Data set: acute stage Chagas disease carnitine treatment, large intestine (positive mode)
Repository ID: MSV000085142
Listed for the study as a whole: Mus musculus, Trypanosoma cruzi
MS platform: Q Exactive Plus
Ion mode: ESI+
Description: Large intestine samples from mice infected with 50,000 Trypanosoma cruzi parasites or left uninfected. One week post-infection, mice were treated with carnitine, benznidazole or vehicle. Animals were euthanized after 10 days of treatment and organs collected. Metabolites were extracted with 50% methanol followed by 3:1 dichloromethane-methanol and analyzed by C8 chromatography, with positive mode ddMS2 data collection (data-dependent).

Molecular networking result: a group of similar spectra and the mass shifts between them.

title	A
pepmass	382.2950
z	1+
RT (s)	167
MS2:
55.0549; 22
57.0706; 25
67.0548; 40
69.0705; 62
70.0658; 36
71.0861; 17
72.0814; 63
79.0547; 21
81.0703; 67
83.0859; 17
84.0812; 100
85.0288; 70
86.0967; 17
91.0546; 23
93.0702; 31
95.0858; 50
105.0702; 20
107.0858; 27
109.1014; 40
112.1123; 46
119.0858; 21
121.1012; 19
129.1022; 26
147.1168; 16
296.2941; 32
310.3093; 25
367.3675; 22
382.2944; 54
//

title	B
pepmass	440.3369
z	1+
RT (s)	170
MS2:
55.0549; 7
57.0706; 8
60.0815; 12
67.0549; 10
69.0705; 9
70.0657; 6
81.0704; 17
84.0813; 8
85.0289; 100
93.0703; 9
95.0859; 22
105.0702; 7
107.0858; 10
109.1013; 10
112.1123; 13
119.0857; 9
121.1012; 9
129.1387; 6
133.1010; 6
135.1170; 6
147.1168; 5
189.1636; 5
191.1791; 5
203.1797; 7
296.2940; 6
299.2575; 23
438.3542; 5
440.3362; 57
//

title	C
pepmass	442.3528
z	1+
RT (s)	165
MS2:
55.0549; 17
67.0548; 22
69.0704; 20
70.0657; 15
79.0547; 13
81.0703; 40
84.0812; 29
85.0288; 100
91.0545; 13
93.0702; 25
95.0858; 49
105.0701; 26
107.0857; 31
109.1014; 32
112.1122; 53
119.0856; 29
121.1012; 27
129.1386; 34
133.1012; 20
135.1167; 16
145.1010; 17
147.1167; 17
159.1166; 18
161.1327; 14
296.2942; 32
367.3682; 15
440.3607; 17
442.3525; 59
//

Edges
A to C: +60.0579, +C3H8O
B to C: +2.0160, +H2

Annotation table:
C: [M+H]+ of CAR 18:1;O, C25H47NO5 (rule-based lipid annotation).
A: The ion is C22H40NO4+.
B: acylcarnitine; CAR 18:2;O; C25H45NO5; [M+H]+.
